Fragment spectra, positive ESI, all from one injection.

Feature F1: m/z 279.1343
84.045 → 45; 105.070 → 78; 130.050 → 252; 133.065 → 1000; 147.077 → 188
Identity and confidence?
Ion C14H19N2O4+, likely [M+H]+ of C14H18N2O4; structure open. (p = 0.98). Retention 1.4 min.
Annotated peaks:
  84.045 C4H6NO+ loss of C10H13NO3
  105.070 C8H9+ loss of C6H10N2O4
  130.050 C5H8NO3+ loss of C9H11NO
  133.065 C9H9O+ loss of C5H10N2O3
  147.077 C5H11N2O3+ loss of C9H8O
Ranked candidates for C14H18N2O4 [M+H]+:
  NC(=O)CCC(NCC=Cc1ccc(O)cc1)C(=O)O (in silico) 0.08
  NC(CCC(=O)NC1CCOc2ccccc21)C(=O)O (in silico) 0.05
  not listed 0.87

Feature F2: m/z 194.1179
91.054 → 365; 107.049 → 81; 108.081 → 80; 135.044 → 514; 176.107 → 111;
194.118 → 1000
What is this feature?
The ion is C11H16NO2+. (p = 1.00). Retention 2.1 min.
Annotated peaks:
  91.054 C7H7+ loss of C4H9NO2
  107.049 C7H7O+ loss of C4H9NO
  108.081 C7H10N+ loss of C4H6O2
  135.044 C8H7O2+ loss of C3H9N
  176.107 C11H14NO+ loss of H2O
  194.118 C11H16NO2+ (precursor)
Ranked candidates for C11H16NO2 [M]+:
  benzyl-(carboxymethyl)-dimethylazanium, C[N+](C)(CC(=O)O)Cc1ccccc1 0.06
  (4-carboxyphenyl)methyl-trimethylazanium, C[N+](C)(C)Cc1ccc(C(=O)O)cc1 0.04
  not listed 0.90

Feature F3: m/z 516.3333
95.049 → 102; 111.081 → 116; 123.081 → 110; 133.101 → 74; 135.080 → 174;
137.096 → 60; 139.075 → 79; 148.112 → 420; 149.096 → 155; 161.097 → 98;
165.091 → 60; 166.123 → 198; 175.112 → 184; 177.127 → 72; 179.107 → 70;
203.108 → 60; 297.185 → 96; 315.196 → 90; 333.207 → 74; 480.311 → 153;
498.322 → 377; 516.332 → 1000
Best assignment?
Ion C30H46NO6+, likely [M+H]+ of C30H45NO6; structure open. (p = 0.83). Retention 2.7 min.
Annotated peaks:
  95.049 C6H7O+
  111.081 C7H11O+
  123.081 C8H11O+
  133.101 C10H13+
  135.080 C9H11O+
  137.096 C9H13O+
  139.075 C8H11O2+
  148.112 C10H14N+
  149.096 C10H13O+
  161.097 C11H13O+
  165.091 C10H13O2+
  166.123 C10H16NO+
  175.112 C12H15O+
  177.127 C12H17O+
  179.107 C11H15O2+
  203.108 C13H15O2+
  297.185 C20H25O2+
  315.196 C20H27O3+
  333.207 C20H29O4+ loss of C10H17NO2
  480.311 C30H42NO4+ loss of 2 H2O
  498.322 C30H44NO5+ loss of H2O
  516.332 C30H46NO6+ (precursor)
Ranked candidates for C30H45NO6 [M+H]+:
  CC(C)(O)C=CC(=O)C(C)(O)C1C(O)CC2(C)C3CC=C4C(CC(N)C(=O)C4(C)C)C3(C)C(=O)CC12C (in silico) 0.18
  not listed 0.82

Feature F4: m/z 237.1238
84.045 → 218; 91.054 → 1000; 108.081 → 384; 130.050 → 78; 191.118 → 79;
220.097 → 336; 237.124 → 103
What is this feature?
Ion C12H17N2O3+, likely [M+H]+ of C12H16N2O3; structure open. Likely class: Carboxylic acids and derivatives. (p = 0.99). Retention 1.4 min.
Annotated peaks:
  84.045 C4H6NO+ loss of C8H11NO2
  91.054 C7H7+ loss of C5H10N2O3
  108.081 C7H10N+ loss of C5H7NO3
  130.050 C5H8NO3+ loss of C7H9N
  191.118 C11H15N2O+ loss of CH2O2
  220.097 C12H14NO3+ loss of NH3
  237.124 C12H17N2O3+ (precursor)
Ranked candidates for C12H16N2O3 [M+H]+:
  2-amino-5-(benzylamino)-5-oxopentanoic acid, NC(CCC(=O)NCc1ccccc1)C(=O)O (in silico) 0.22
  not listed 0.78

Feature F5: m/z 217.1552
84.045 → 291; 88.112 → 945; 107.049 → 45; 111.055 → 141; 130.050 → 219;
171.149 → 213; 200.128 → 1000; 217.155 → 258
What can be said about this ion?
Ion C10H21N2O3+, likely [M+H]+ of C10H20N2O3; structure open. Likely class: Carboxylic acids and derivatives. (p = 0.99). Retention 1.5 min.
Annotated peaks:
  84.045 C4H6NO+ loss of C6H15NO2
  88.112 C5H14N+ loss of C5H7NO3
  107.049 C7H7O+ loss of C3H14N2O2
  111.055 C5H7N2O+ loss of C5H14O2
  130.050 C5H8NO3+ loss of C5H13N
  171.149 C9H19N2O+ loss of CH2O2
  200.128 C10H18NO3+ loss of NH3
  217.155 C10H21N2O3+ (precursor)
Ranked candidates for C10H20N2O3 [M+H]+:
  2-amino-5-oxo-5-(pentylamino)pentanoic acid, CCCCCNC(=O)CCC(N)C(=O)O 0.17
  CC(C)CCNC(=O)CCC(N)C(=O)O (in silico) 0.08
  2-amino-5-(2-methylbutylamino)-5-oxopentanoic acid, CCC(C)CNC(=O)CCC(N)C(=O)O (in silico) 0.05
  not listed 0.70

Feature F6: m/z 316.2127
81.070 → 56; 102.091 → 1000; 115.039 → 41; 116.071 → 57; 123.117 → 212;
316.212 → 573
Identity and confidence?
Ion C16H30NO5+, likely [M+H]+ of C16H29NO5; structure open. Likely class: Fatty Acyls. (p = 0.90). Retention 1.8 min.
Annotated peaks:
  81.070 C6H9+
  102.091 C5H12NO+
  115.039 C5H7O3+
  116.071 C5H10NO2+
  123.117 C9H15+ loss of C7H15NO5
  316.212 C16H30NO5+ (precursor)
Ranked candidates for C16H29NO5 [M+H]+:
  COC(=O)CCC(=O)OCCN1C(C)(C)CC(O)CC1(C)C 0.11
  CC1(C)CC(OC(=O)CCCC(=O)O)CC(C)(C)N1CCO (in silico) 0.03
  COC(=O)CCC(=O)OC1CC(C)(C)N(CCO)C(C)(C)C1 (in silico) 0.03
  not listed 0.83

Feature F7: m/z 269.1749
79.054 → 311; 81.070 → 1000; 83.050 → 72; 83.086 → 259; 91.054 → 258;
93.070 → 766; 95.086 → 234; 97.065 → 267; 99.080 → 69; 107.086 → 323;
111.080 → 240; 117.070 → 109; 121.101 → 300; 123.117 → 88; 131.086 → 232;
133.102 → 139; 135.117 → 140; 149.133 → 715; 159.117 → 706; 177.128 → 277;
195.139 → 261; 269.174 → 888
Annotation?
The ion is C15H25O4+. (p = 1.00). Retention 3.5 min.
Annotated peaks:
  79.054 C6H7+ loss of C9H18O4
  81.070 C6H9+ loss of C9H16O4
  83.050 C5H7O+ loss of C10H18O3
  83.086 C6H11+ loss of C9H14O4
  91.054 C7H7+ loss of C8H18O4
  93.070 C7H9+ loss of C8H16O4
  95.086 C7H11+ loss of C8H14O4
  97.065 C6H9O+ loss of C9H16O3
  99.080 C6H11O+ loss of C9H14O3
  107.086 C8H11+ loss of C7H14O4
  111.080 C7H11O+ loss of C8H14O3
  117.070 C9H9+ loss of C6H16O4
  123.117 C9H15+ loss of C6H10O4
  131.086 C10H11+ loss of C5H14O4
  133.102 C10H13+ loss of C5H12O4
  135.117 C10H15+ loss of C5H10O4
  149.133 C11H17+ loss of C4H8O4
  159.117 C12H15+ loss of C3H10O4
  177.128 C12H17O+ loss of C3H8O3
  195.139 C12H19O2+ loss of C3H6O2
  269.174 C15H25O4+ (precursor)

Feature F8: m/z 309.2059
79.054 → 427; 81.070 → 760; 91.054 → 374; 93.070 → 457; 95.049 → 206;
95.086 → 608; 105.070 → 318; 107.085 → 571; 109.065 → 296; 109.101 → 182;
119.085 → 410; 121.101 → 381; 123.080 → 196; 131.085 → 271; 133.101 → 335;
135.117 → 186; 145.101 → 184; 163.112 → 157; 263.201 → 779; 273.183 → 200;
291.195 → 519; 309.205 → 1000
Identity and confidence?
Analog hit: FA 18:2;O3 | [M+H-2H2O]+ | delta +15.9949 | +O. Ion formula C18H29O4+. Probably an extra oxygen (hydroxylated or oxidized form); the site is not known. Treat the relationship as a lead only. Retention 3.3 min.
Annotated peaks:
  79.054 C6H7+
  81.070 C6H9+
  91.054 C7H7+
  93.070 C7H9+
  95.049 C6H7O+
  95.086 C7H11+
  105.070 C8H9+
  107.085 C8H11+
  109.065 C7H9O+
  109.101 C8H13+
  119.085 C9H11+ loss of C9H18O4
  123.080 C8H11O+ loss of C10H18O3
  131.085 C10H11+ loss of C8H18O4
  133.101 C10H13+ loss of C8H16O4
  135.117 C10H15+ loss of C8H14O4
  145.101 C11H13+ loss of C7H16O4
  163.112 C11H15O+ loss of C7H14O3
  263.201 C17H27O2+ loss of CH2O2
  291.195 C18H27O3+ loss of H2O
  309.205 C18H29O4+ (precursor)

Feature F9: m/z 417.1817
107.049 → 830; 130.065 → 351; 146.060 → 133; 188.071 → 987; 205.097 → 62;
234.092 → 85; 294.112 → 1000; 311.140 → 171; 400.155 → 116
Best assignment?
Ion C25H25N2O4+, likely [M+H]+ of C25H24N2O4; structure open. (p = 0.98). Retention 2.8 min.
Annotated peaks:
  107.049 C7H7O+
  130.065 C9H8N+
  146.060 C9H8NO+
  188.071 C11H10NO2+
  205.097 C11H13N2O2+
  234.092 C16H12NO+ loss of C9H13NO3
  294.112 C18H16NO3+ loss of C7H9NO
  311.140 C18H19N2O3+ loss of C7H6O
  400.155 C25H22NO4+ loss of NH3

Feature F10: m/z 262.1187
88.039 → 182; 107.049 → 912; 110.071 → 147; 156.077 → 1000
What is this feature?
Ion C13H16N3O3+, likely [M+H]+ of C13H15N3O3; structure open. Likely class: Carboxylic acids and derivatives. (p = 0.99). Retention 2.6 min.
Annotated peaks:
  88.039 C3H6NO2+ loss of C10H10N2O
  107.049 C7H7O+ loss of C6H9N3O2
  110.071 C5H8N3+ loss of C8H8O3
  156.077 C6H10N3O2+ loss of C7H6O

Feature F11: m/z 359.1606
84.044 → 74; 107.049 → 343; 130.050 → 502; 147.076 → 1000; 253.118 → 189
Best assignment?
Ion C19H23N2O5+, likely [M+H]+ of C19H22N2O5; structure open. Likely class: Carboxylic acids and derivatives. (p = 0.75). Retention 1.6 min.
Annotated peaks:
  84.044 C4H6NO+
  107.049 C7H7O+
  130.050 C5H8NO3+
  147.076 C5H11N2O3+
  253.118 C12H17N2O4+ loss of C7H6O

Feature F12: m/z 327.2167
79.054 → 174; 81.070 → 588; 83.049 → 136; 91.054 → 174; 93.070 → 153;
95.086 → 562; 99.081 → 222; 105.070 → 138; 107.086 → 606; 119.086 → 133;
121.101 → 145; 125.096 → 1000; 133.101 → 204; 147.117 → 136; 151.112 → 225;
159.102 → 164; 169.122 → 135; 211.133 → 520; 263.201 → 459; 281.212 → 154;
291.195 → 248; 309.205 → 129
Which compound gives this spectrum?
The ion is C18H31O5+. (p = 1.00). Retention 3.3 min.
Annotated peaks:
  79.054 C6H7+
  81.070 C6H9+
  83.049 C5H7O+
  91.054 C7H7+
  93.070 C7H9+
  95.086 C7H11+
  99.081 C6H11O+
  105.070 C8H9+
  107.086 C8H11+
  119.086 C9H11+
  125.096 C8H13O+
  133.101 C10H13+ loss of C8H18O5
  147.117 C11H15+ loss of C7H16O5
  151.112 C10H15O+ loss of C8H16O4
  159.102 C8H15O3+ loss of C10H16O2
  169.122 C10H17O2+ loss of C8H14O3
  211.133 C12H19O3+ loss of C6H12O2
  263.201 C17H27O2+ loss of CH2O2 + H2O
  281.212 C17H29O3+ loss of CH2O2
  291.195 C18H27O3+ loss of 2 H2O
  309.205 C18H29O4+ loss of H2O

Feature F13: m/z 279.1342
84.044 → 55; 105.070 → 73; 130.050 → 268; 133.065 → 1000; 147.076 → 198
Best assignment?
Ion C14H19N2O4+, likely [M+H]+ of C14H18N2O4; structure open. (p = 0.97). Retention 1.3 min.
Annotated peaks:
  84.044 C4H6NO+ loss of C10H13NO3
  105.070 C8H9+ loss of C6H10N2O4
  130.050 C5H8NO3+ loss of C9H11NO
  133.065 C9H9O+ loss of C5H10N2O3
  147.076 C5H11N2O3+ loss of C9H8O
Ranked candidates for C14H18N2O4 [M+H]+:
  NC(=O)CCC(NCC=Cc1ccc(O)cc1)C(=O)O (in silico) 0.08
  NC(CCC(=O)NC1CCOc2ccccc21)C(=O)O (in silico) 0.05
  not listed 0.87

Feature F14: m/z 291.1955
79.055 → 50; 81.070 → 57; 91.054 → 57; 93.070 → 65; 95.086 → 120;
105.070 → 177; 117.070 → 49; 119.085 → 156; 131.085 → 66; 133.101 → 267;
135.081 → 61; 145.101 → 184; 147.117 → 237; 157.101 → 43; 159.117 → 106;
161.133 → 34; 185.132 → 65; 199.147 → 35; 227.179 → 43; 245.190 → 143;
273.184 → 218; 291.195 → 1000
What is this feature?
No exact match. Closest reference: a known compound, C=C1CCC2C(C)(C(=O)O)CCCC2(C)C1CCC(=CCO)CO ([M+H-H2O]+ 319.2268), shifted by -28.0313 (-C2H4). Ion formula C18H27O3+. The formula is firmer than the structure. Retention 3.5 min.
Annotated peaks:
  79.055 C6H7+
  81.070 C6H9+
  91.054 C7H7+
  93.070 C7H9+ loss of C11H18O3
  95.086 C7H11+ loss of C11H16O3
  105.070 C8H9+ loss of C10H18O3
  117.070 C9H9+ loss of C9H18O3
  119.085 C9H11+ loss of C9H16O3
  131.085 C10H11+ loss of C8H16O3
  133.101 C10H13+ loss of C8H14O3
  135.081 C9H11O+ loss of C9H16O2
  145.101 C11H13+ loss of C7H14O3
  147.117 C11H15+ loss of C7H12O3
  157.101 C12H13+ loss of C6H14O3
  159.117 C12H15+ loss of C6H12O3
  161.133 C12H17+ loss of C6H10O3
  185.132 C14H17+ loss of C4H10O3
  199.147 C15H19+ loss of C3H8O3
  227.179 C17H23+ loss of CH2O2 + H2O
  245.190 C17H25O+ loss of CH2O2
  273.184 C18H25O2+ loss of H2O
  291.195 C18H27O3+ (precursor)

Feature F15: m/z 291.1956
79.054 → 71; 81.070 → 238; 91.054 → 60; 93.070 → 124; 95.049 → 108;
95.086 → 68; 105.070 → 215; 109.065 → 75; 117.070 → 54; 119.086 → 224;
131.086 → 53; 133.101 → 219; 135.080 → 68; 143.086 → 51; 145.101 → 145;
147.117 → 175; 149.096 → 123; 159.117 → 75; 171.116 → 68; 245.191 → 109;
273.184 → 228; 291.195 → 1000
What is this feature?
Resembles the [M+H]+ spectrum of 8-[3-oxo-2-[(E)-pent-2-enyl]cyclopenten-1-yl]octanoic acid (CCC=CCC1=C(CCCCCCCC(=O)O)CCC1=O, m/z 293.2111); the precursor differs by -H2. That gives C18H26O3 ([M+H]+). Suggests two fewer hydrogens (one more ring or double bond). The scaffold is a hypothesis. Retention 3.1 min.
Annotated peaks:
  79.054 C6H7+
  81.070 C6H9+
  91.054 C7H7+
  93.070 C7H9+ loss of C11H18O3
  95.049 C6H7O+ loss of C12H20O2
  95.086 C7H11+ loss of C11H16O3
  105.070 C8H9+ loss of C10H18O3
  109.065 C7H9O+ loss of C11H18O2
  117.070 C9H9+ loss of C9H18O3
  119.086 C9H11+ loss of C9H16O3
  131.086 C10H11+ loss of C8H16O3
  133.101 C10H13+ loss of C8H14O3
  135.080 C9H11O+ loss of C9H16O2
  143.086 C11H11+ loss of C7H16O3
  145.101 C11H13+ loss of C7H14O3
  147.117 C11H15+ loss of C7H12O3
  149.096 C10H13O+ loss of C8H14O2
  159.117 C12H15+ loss of C6H12O3
  171.116 C13H15+ loss of C5H12O3
  245.191 C17H25O+ loss of CH2O2
  273.184 C18H25O2+ loss of H2O
  291.195 C18H27O3+ (precursor)

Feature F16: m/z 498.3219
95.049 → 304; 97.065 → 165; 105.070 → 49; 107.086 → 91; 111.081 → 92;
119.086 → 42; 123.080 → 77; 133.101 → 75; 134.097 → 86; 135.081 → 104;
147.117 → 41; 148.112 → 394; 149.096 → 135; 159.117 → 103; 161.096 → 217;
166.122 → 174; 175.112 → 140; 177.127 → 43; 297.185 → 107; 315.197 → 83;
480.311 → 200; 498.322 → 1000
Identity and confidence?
Ion formula probably C30H44NO5+. May be an in-source fragment. (p = 0.50). Retention 3.4 min.
Annotated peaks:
  95.049 C6H7O+
  97.065 C6H9O+
  105.070 C8H9+
  107.086 C8H11+
  111.081 C7H11O+
  119.086 C9H11+
  123.080 C8H11O+
  133.101 C10H13+
  134.097 C9H12N+
  135.081 C9H11O+
  147.117 C11H15+
  148.112 C10H14N+
  149.096 C10H13O+
  159.117 C12H15+
  161.096 C11H13O+
  166.122 C10H16NO+
  175.112 C12H15O+
  177.127 C12H17O+
  297.185 C20H25O2+
  315.197 C20H27O3+ loss of C10H17NO2
  480.311 C30H42NO4+ loss of H2O
  498.322 C30H44NO5+ (precursor)

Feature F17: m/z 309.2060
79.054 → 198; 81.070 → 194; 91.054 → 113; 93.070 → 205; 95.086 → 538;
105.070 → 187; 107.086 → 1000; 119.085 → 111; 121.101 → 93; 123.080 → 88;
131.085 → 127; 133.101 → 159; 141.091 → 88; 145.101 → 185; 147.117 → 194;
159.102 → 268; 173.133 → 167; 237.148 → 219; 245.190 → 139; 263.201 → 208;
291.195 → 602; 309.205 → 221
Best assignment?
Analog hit: FA 18:2;O3 | [M+H-2H2O]+ | delta +15.9949 | +O. Ion formula C18H29O4+. Probably an extra oxygen (hydroxylated or oxidized form); the site is not known. The link is tentative. Retention 3.5 min.
Annotated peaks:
  79.054 C6H7+
  81.070 C6H9+
  91.054 C7H7+
  93.070 C7H9+
  95.086 C7H11+
  105.070 C8H9+
  107.086 C8H11+
  119.085 C9H11+ loss of C9H18O4
  123.080 C8H11O+ loss of C10H18O3
  131.085 C10H11+ loss of C8H18O4
  133.101 C10H13+ loss of C8H16O4
  141.091 C8H13O2+ loss of C10H16O2
  145.101 C11H13+ loss of C7H16O4
  147.117 C11H15+ loss of C7H14O4
  173.133 C13H17+ loss of C5H12O4
  245.190 C17H25O+ loss of CH2O2 + H2O
  263.201 C17H27O2+ loss of CH2O2
  291.195 C18H27O3+ loss of H2O
  309.205 C18H29O4+ (precursor)

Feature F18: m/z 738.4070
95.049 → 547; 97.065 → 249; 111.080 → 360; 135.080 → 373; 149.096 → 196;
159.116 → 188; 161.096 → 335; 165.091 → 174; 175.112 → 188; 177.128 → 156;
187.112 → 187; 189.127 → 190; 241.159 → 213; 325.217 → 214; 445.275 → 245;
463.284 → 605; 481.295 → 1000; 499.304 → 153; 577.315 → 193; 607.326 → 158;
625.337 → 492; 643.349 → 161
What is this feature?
[M+NH4]+ of C38H56O13. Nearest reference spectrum Cucurbitacin B 2-O-beta-D-glucoside, CC(=O)OC(C)(C)C=CC(=O)C(C)(O)C1C(O)CC2(C)C3CC=C4C(CC(OC5OC(CO)C(O)C(O)C5O)C(=O)C4(C)C)C3(C)C(=O)CC12C; the fit is partial, so an isomer is as likely. (Lipids and lipid-like molecules / Steroids and steroid derivatives). Retention 3.5 min.
Annotated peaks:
  95.049 C6H7O+
  97.065 C6H9O+
  111.080 C7H11O+
  135.080 C9H11O+
  149.096 C10H13O+
  159.116 C12H15+
  161.096 C11H13O+
  165.091 C10H13O2+
  175.112 C12H15O+
  177.128 C12H17O+
  187.112 C13H15O+
  189.127 C13H17O+
  241.159 C17H21O+
  325.217 C22H29O2+
  481.295 C30H41O5+

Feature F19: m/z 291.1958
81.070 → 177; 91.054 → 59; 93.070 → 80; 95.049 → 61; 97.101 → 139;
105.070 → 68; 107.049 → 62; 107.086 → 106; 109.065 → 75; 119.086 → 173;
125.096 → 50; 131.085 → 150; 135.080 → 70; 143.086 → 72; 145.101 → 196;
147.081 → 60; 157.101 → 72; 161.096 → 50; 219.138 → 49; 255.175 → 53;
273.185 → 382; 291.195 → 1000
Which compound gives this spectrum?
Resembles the [M+H-2H2O]+ spectrum of FA 18:2;O3 (m/z 293.2111); the precursor differs by -H2. That gives C18H27O3+. Treat the relationship as a lead only. Retention 2.8 min.
Annotated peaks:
  81.070 C6H9+
  91.054 C7H7+
  93.070 C7H9+ loss of C11H18O3
  95.049 C6H7O+ loss of C12H20O2
  97.101 C7H13+ loss of C11H14O3
  105.070 C8H9+ loss of C10H18O3
  107.049 C7H7O+ loss of C11H20O2
  107.086 C8H11+ loss of C10H16O3
  109.065 C7H9O+ loss of C11H18O2
  119.086 C9H11+ loss of C9H16O3
  125.096 C8H13O+ loss of C10H14O2
  131.085 C10H11+ loss of C8H16O3
  135.080 C9H11O+ loss of C9H16O2
  143.086 C11H11+ loss of C7H16O3
  145.101 C11H13+ loss of C7H14O3
  147.081 C10H11O+ loss of C8H16O2
  157.101 C12H13+ loss of C6H14O3
  161.096 C11H13O+ loss of C7H14O2
  255.175 C18H23O+ loss of 2 H2O
  273.185 C18H25O2+ loss of H2O
  291.195 C18H27O3+ (precursor)

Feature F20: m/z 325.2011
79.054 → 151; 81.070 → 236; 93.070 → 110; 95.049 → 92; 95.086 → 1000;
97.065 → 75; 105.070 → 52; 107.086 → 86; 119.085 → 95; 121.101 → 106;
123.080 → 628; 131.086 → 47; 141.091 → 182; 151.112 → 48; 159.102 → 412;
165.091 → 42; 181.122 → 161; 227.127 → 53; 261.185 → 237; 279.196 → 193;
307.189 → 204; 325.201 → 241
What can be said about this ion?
The ion is C18H29O5+. (p = 1.00). Retention 3.2 min.
Annotated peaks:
  79.054 C6H7+
  81.070 C6H9+
  93.070 C7H9+
  95.049 C6H7O+
  95.086 C7H11+
  97.065 C6H9O+
  105.070 C8H9+
  107.086 C8H11+
  119.085 C9H11+
  123.080 C8H11O+
  131.086 C10H11+ loss of C8H18O5
  141.091 C8H13O2+ loss of C10H16O3
  151.112 C10H15O+ loss of C8H14O4
  159.102 C8H15O3+ loss of C10H14O2
  165.091 C10H13O2+ loss of C8H16O3
  181.122 C11H17O2+ loss of C7H12O3
  227.127 C12H19O4+ loss of C6H10O
  261.185 C17H25O2+ loss of CH2O2 + H2O
  279.196 C17H27O3+ loss of CH2O2
  307.189 C18H27O4+ loss of H2O
  325.201 C18H29O5+ (precursor)

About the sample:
Source: Cucumis melo
MS platform: Q Exactive
Material: root, middle section
Time: 5 days
Title: bacterized roots
Repository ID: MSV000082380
